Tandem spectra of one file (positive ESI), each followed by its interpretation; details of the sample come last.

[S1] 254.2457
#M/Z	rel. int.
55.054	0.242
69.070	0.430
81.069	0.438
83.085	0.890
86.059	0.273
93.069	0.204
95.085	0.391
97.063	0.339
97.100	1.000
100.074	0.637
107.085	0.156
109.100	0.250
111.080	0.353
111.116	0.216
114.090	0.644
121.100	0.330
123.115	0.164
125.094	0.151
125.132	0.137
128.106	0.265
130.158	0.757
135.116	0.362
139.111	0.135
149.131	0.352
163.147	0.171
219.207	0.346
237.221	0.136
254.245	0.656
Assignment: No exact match. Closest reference: FA 18:1 amide ([M+H]+ 282.2791), shifted by -28.0313 (-C2H4). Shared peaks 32, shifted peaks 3. So [M+H]+ of C16H31NO. Most simply C2H4 fewer (chain two carbons shorter), position undetermined. The link is tentative. RT = 10.3 min.
Peaks: 55.054 = C4H7+; 69.070 = C5H9+; 81.069 = C6H9+; 83.085 = C6H11+; 86.059 = C4H8NO+; 93.069 = C7H9+; 95.085 = C7H11+; 97.063 = C6H9O+; 97.100 = C7H13+; 100.074 = C5H10NO+; 107.085 = C8H11+; 109.100 = C8H13+; 111.080 = C7H11O+; 111.116 = C8H15+; 114.090 = C6H12NO+; 121.100 = C9H13+; 123.115 = C9H15+; 125.094 = C8H13O+; 125.132 = C9H17+; 128.106 = C7H14NO+; 135.116 = C10H15+; 139.111 = C9H15O+; 237.221 = C16H29O+ (loss of NH3); 254.245 = C16H32NO+ (precursor)

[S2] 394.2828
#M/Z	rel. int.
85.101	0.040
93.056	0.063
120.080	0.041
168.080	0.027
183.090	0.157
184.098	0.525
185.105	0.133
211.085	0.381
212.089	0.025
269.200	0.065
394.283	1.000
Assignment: Ion C25H36N3O+, likely [M+H]+ of C25H35N3O; structure open. Likely class: Benzene and substituted derivatives. Estimated probability 0.94. RT = 10.4 min.
Peaks: 85.101 = C6H13+; 120.080 = C8H10N+; 168.080 = C12H10N+; 183.090 = C12H11N2+; 185.105 = C12H13N2+; 211.085 = C13H11N2O+; 269.200 = C18H25N2+; 394.283 = C25H36N3O+ (precursor)

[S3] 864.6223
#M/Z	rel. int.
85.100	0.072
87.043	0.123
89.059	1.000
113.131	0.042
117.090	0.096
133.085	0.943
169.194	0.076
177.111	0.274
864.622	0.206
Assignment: Ion C42H90NO16+, likely [M+NH4]+ of C42H86O16; structure open. Likely class: Organooxygen compounds. Estimated probability 0.91. RT = 10.4 min.
Peaks: 85.100 = C6H13+; 87.043 = C4H7O2+; 89.059 = C4H9O2+; 113.131 = C8H17+; 117.090 = C6H13O2+; 133.085 = C6H13O3+; 169.194 = C12H25+; 177.111 = C8H17O4+; 864.622 = C42H90NO16+ (precursor)
Candidates for C42H86O16 [M+NH4]+, with the chance of each: 0.30 CCCCCCCCCCCCOCCOCCOCCOCCOCCOCCOCCOCCOCCOCCOCCOCCOCCOCCOCCO; 0.70 not listed

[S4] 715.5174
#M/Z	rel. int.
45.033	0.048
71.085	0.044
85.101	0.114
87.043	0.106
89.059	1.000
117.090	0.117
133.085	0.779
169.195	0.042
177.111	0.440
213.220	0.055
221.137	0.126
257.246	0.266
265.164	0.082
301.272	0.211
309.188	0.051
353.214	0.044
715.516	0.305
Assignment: Composition C36H75O13+; not identified further. Likely class: Organooxygen compounds. Estimated probability 0.96. RT = 10.4 min.
Peaks: 45.033 = C2H5O+; 71.085 = C5H11+; 85.101 = C6H13+; 87.043 = C4H7O2+; 89.059 = C4H9O2+; 117.090 = C6H13O2+; 133.085 = C6H13O3+; 169.195 = C12H25+; 177.111 = C8H17O4+; 213.220 = C14H29O+; 221.137 = C10H21O5+; 257.246 = C16H33O2+; 265.164 = C12H25O6+; 301.272 = C18H37O3+; 309.188 = C14H29O7+; 353.214 = C16H33O8+; 715.516 = C36H75O13+ (precursor)

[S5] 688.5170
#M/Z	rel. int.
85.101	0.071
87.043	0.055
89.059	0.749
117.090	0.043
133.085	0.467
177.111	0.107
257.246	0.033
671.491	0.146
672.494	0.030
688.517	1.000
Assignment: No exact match. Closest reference: Polidocanol, CCCCCCCCCCCCOCCOCCOCCOCCOCCOCCOCCOCCOCCO ([M+NH4]+ 600.4681), shifted by +88.0524 (+C4H8O2). 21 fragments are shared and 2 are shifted. Likely C34H70O12, observed as [M+NH4]+. The formula is firmer than the structure. RT = 10.4 min.
Peaks: 85.101 = C6H13+; 87.043 = C4H7O2+; 89.059 = C4H9O2+; 117.090 = C6H13O2+; 133.085 = C6H13O3+; 177.111 = C8H17O4+; 257.246 = C16H33O2+; 671.491 = C34H71O12+ (loss of NH3); 688.517 = C34H74NO12+ (precursor)

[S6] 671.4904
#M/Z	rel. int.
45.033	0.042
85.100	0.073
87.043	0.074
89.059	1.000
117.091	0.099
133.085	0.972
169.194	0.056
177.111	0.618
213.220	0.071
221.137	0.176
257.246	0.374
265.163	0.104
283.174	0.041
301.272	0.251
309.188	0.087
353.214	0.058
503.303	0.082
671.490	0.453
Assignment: Ion C34H71O12+, likely [M+H]+ of C34H70O12; structure open. Likely class: Organooxygen compounds. Estimated probability 0.96. RT = 10.5 min.
Peaks: 45.033 = C2H5O+; 85.100 = C6H13+; 87.043 = C4H7O2+; 89.059 = C4H9O2+; 117.091 = C6H13O2+; 133.085 = C6H13O3+; 169.194 = C12H25+; 177.111 = C8H17O4+; 213.220 = C14H29O+; 221.137 = C10H21O5+; 257.246 = C16H33O2+; 265.163 = C12H25O6+; 283.174 = C12H27O7+; 301.272 = C18H37O3+; 309.188 = C14H29O7+; 353.214 = C16H33O8+; 503.303 = C22H47O12+; 671.490 = C34H71O12+ (precursor)
Candidates for C34H70O12 [M+H]+, with the chance of each: 0.45 CCCCCCCCCCCCOCCOCCOCCOCCOCCOCCOCCOCCOCCOCCOCCO; 0.55 not listed

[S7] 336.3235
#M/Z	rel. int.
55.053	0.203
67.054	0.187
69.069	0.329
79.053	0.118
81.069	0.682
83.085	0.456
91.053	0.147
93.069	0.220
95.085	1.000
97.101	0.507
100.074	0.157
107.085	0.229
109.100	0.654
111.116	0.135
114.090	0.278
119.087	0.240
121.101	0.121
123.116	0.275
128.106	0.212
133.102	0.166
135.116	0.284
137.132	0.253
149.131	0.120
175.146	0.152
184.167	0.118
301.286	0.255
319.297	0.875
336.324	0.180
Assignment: Ion C22H42NO+, likely [M+H]+ of C22H41NO; structure open. Estimated probability 0.93. RT = 10.5 min.
Peaks: 55.053 = C4H7+; 67.054 = C5H7+; 69.069 = C5H9+; 79.053 = C6H7+; 81.069 = C6H9+; 83.085 = C6H11+; 91.053 = C7H7+; 93.069 = C7H9+; 95.085 = C7H11+; 97.101 = C7H13+; 100.074 = C5H10NO+; 107.085 = C8H11+; 109.100 = C8H13+; 111.116 = C8H15+; 114.090 = C6H12NO+; 121.101 = C9H13+; 123.116 = C9H15+; 128.106 = C7H14NO+; 133.102 = C10H13+; 135.116 = C10H15+; 137.132 = C10H17+; 149.131 = C11H17+; 175.146 = C13H19+; 184.167 = C11H22NO+; 301.286 = C22H37+ (loss of H2O + NH3); 319.297 = C22H39O+ (loss of NH3); 336.324 = C22H42NO+ (precursor)

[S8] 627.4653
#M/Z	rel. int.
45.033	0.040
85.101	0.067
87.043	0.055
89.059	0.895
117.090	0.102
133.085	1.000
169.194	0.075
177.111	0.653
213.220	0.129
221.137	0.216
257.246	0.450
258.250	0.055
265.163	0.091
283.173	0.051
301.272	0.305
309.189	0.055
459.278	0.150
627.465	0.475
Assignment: Ion C32H67O11+, likely [M+H]+ of C32H66O11; structure open. Likely class: Organooxygen compounds. Estimated probability 0.98. RT = 10.5 min.
Peaks: 45.033 = C2H5O+; 85.101 = C6H13+; 87.043 = C4H7O2+; 89.059 = C4H9O2+; 117.090 = C6H13O2+; 133.085 = C6H13O3+; 169.194 = C12H25+; 177.111 = C8H17O4+; 213.220 = C14H29O+; 221.137 = C10H21O5+; 257.246 = C16H33O2+; 265.163 = C12H25O6+; 283.173 = C12H27O7+; 301.272 = C18H37O3+; 309.189 = C14H29O7+; 459.278 = C20H43O11+; 627.465 = C32H67O11+ (precursor)
Candidates for C32H66O11 [M+H]+, with the chance of each: 0.46 CCCCCCCCCCCCOCCOCCOCCOCCOCCOCCOCCOCCOCCOCCO; 0.54 not listed

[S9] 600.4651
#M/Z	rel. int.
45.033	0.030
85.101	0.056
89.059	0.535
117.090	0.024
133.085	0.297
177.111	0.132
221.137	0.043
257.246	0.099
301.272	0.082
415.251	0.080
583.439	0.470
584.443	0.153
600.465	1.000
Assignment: [M+NH4]+ of C30H62O10. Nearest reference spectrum Polidocanol, CCCCCCCCCCCCOCCOCCOCCOCCOCCOCCOCCOCCOCCO; the fit is partial, so an isomer is as likely. Chain, branch and double-bond positions are not determined. Class: Organooxygen compounds. RT = 10.5 min.
Peaks: 45.033 = C2H5O+; 85.101 = C6H13+; 89.059 = C4H9O2+; 117.090 = C6H13O2+; 133.085 = C6H13O3+; 177.111 = C8H17O4+; 221.137 = C10H21O5+; 257.246 = C16H33O2+; 301.272 = C18H37O3+; 415.251 = C18H39O10+; 583.439 = C30H63O10+ (loss of NH3); 600.465 = C30H66NO10+ (precursor)

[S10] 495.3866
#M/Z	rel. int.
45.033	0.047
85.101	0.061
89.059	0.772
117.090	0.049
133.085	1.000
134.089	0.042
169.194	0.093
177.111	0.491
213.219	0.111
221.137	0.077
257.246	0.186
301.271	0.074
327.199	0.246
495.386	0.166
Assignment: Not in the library, but it fragments like Laureth-5 (CCCCCCCCCCCCOCCOCCOCCOCCOCCO) offset by +88.0524 = +C4H8O2. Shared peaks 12, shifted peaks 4. So [M+H]+ of C26H54O8. The scaffold is a hypothesis. RT = 10.5 min.
Peaks: 45.033 = C2H5O+; 85.101 = C6H13+; 89.059 = C4H9O2+; 117.090 = C6H13O2+; 133.085 = C6H13O3+; 169.194 = C12H25+; 177.111 = C8H17O4+; 221.137 = C10H21O5+; 257.246 = C16H33O2+; 327.199 = C14H31O8+; 495.386 = C26H55O8+ (precursor)

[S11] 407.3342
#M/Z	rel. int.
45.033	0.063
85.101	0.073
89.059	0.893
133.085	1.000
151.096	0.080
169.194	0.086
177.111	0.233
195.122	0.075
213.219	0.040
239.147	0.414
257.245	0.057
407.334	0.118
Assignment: Putatively Laureth-5 (C22H46O6, [M+H]+): CCCCCCCCCCCCOCCOCCOCCOCCOCCO Chain, branch and double-bond positions are not determined. Belongs to Organic oxygen compounds / Organooxygen compounds. RT = 10.5 min.
Peaks: 45.033 = C2H5O+; 85.101 = C6H13+; 151.096 = C6H15O4+; 169.194 = C12H25+; 195.122 = C8H19O5+; 239.147 = C10H23O6+; 407.334 = C22H47O6+ (precursor)

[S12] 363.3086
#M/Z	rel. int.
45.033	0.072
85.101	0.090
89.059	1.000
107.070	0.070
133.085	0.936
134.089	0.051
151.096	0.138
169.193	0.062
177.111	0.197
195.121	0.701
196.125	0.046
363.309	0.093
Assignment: Composition C20H43O5+; not identified further. Likely class: Organooxygen compounds. Estimated probability 1.00. RT = 10.5 min.
Peaks: 45.033 = C2H5O+; 85.101 = C6H13+; 107.070 = C4H11O3+; 151.096 = C6H15O4+; 169.193 = C12H25+; 195.121 = C8H19O5+; 363.309 = C20H43O5+ (precursor)

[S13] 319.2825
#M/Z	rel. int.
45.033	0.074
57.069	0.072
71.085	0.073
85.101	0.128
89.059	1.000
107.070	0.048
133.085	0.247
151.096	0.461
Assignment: [M+H]+ of Triethylene Glycol Monododecyl Ether (C18H38O4); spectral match. C(CC)CCCCCCCCCOCCOCCOCCO The spectrum does not place double bonds or branches. RT = 10.5 min.
Peaks: 57.069 = C4H9+; 71.085 = C5H11+; 85.101 = C6H13+; 107.070 = C4H11O3+; 151.096 = C6H15O4+

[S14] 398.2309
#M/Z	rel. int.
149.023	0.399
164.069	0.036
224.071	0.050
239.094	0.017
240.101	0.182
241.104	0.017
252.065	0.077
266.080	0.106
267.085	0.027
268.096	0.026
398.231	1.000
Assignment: Neutral formula C24H31NO4 ([M+H]+); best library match Diethylamino hydroxybenzoyl hexyl benzoate, SMILES CCCCCCOC(=O)c1ccccc1C(=O)c1ccc(N(CC)CC)cc1O. No standard was run, so an isomer is possible. Compound class: Benzenoids > Benzene and substituted derivatives. RT = 10.6 min.
Peaks: 149.023 = C8H5O3+; 164.069 = C9H10NO2+; 224.071 = C14H10NO2+; 240.101 = C15H14NO2+; 268.096 = C16H14NO3+; 398.231 = C24H32NO4+ (precursor)

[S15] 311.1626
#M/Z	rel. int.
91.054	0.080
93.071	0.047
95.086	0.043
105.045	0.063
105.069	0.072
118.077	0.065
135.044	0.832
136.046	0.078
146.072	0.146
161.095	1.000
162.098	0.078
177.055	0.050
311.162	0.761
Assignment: C20H22O3, seen as [M+H]+. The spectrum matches Avobenzone, COc1ccc(C(=O)CC(=O)c2ccc(C(C)(C)C)cc2)cc1 (MSI level 2). (Linear 1,3-diarylpropanoids). RT = 10.7 min.
Peaks: 91.054 = C7H7+; 105.069 = C8H9+; 135.044 = C8H7O2+ methylenedioxybenzyl or methoxybenzoyl; 161.095 = C11H13O+ (piece *C(=O)c1ccc(C(C)(C)C)cc1); 311.162 = C20H23O3+ (precursor)

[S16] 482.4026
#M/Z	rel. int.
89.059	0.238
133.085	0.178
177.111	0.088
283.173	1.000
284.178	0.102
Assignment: Ion C25H56NO7+, likely [M+NH4]+ of C25H52O7; structure open. Likely class: Organooxygen compounds. Estimated probability 0.92. RT = 10.7 min.
Peaks: 283.173 = C12H27O7+
Candidates for C25H52O7 [M+NH4]+, with the chance of each: 0.22 CCCCCCCCCCCCCOCCOCCOCCOCCOCCOCCO; 0.10 CCCCCCCCCCCC(C)OCCOCCOCCOCCOCCOCCO (in silico); 0.68 not listed

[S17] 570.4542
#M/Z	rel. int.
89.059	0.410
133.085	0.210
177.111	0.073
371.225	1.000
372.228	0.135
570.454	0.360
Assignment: Ion C29H64NO9+, likely [M+NH4]+ of C29H60O9; structure open. Estimated probability 0.93. RT = 10.7 min.
Peaks: 89.059 = C4H9O2+; 133.085 = C6H13O3+; 177.111 = C8H17O4+; 371.225 = C16H35O9+; 570.454 = C29H64NO9+ (precursor)
Candidates for C29H60O9 [M+NH4]+, with the chance of each: 0.23 CCCCCCCCCCCC(C)OCCOCCOCCOCCOCCOCCOCCOCCO; 0.06 CCCCCCCCCCCCCOCCOCCOCCOCCOCCOCCOCCOCCO; 0.03 CCCCCCC(CCCCCC)OCCOCCOCCOCCOCCOCCOCCOCCO (in silico); 0.68 not listed

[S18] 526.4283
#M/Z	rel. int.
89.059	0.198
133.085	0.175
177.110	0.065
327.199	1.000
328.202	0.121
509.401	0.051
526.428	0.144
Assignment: Ion C27H60NO8+, likely [M+NH4]+ of C27H56O8; structure open. Likely class: Organooxygen compounds. Estimated probability 0.90. RT = 10.8 min.
Peaks: 327.199 = C14H31O8+; 509.401 = C27H57O8+ (loss of NH3); 526.428 = C27H60NO8+ (precursor)

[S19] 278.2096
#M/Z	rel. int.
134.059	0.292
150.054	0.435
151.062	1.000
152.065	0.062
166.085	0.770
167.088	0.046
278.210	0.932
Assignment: Putatively 2-Ethylhexyl 4-(dimethylamino)benzoate (C17H27NO2, [M+H]+): CCCCC(CC)COC(=O)c1ccc(N(C)C)cc1 Could also be Terbucarb (CNC(=O)Oc1c(C(C)(C)C)cc(C)cc1C(C)(C)C). Class: Benzenoids > Benzene and substituted derivatives. RT = 10.8 min.
Peaks: 134.059 = C8H8NO+; 150.054 = C8H8NO2+; 166.085 = C9H12NO2+; 278.210 = C17H28NO2+ (precursor)

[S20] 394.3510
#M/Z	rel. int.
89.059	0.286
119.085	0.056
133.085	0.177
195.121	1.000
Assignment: Ion C21H48NO5+, likely [M+NH4]+ of C21H44O5; structure open. Likely class: Organooxygen compounds. Estimated probability 0.96. RT = 10.8 min.
Peaks: 119.085 = C9H11+; 195.121 = C8H19O5+
Candidates for C21H44O5 [M+NH4]+, with the chance of each: 0.13 2-[2-[2-(2-tridecoxyethoxy)ethoxy]ethoxy]ethanol, CCCCCCCCCCCCCOCCOCCOCCOCCO; 0.06 2-[2-[2-(2-tridecan-7-yloxyethoxy)ethoxy]ethoxy]ethanol, CCCCCCC(CCCCCC)OCCOCCOCCOCCO; 0.04 CCCCCCCCCCCC(C)OCCOCCOCCOCCO (in silico); 0.77 not listed

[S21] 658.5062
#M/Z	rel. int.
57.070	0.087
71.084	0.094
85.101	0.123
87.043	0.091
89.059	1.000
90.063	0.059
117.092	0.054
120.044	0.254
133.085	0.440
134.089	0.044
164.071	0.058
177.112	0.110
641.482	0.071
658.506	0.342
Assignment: Composition C33H72NO11+; not identified further. Likely class: Organooxygen compounds. Estimated probability 0.90. RT = 10.8 min.
Peaks: 57.070 = C4H9+; 71.084 = C5H11+; 85.101 = C6H13+; 87.043 = C4H7O2+; 89.059 = C4H9O2+; 117.092 = C6H13O2+; 133.085 = C6H13O3+; 177.112 = C8H17O4+; 641.482 = C33H69O11+ (loss of NH3); 658.506 = C33H72NO11+ (precursor)

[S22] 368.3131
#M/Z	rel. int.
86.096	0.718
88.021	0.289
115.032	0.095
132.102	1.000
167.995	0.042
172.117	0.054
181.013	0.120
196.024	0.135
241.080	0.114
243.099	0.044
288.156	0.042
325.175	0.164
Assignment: Ion C22H42NO3+, likely [M+H]+ of C22H41NO3; structure open. Likely class: Carboxylic acids and derivatives. Estimated probability 0.92. RT = 10.8 min.
Peaks: 86.096 = C5H12N+; 132.102 = C6H14NO2+

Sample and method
Mass spectrometer: ESI-qQTOF Impact II
Study design: Streptomyces sp. BRA-346 was cultured in A1 medium with or without chemical elicitors to induce epoxyketone peptide production. Crude ethyl acetate extracts and 50% methanol C8 fractions were compared by UPLC-MS/MS and molecular networking.
Medium: A1 medium
Run type: medium control
Project: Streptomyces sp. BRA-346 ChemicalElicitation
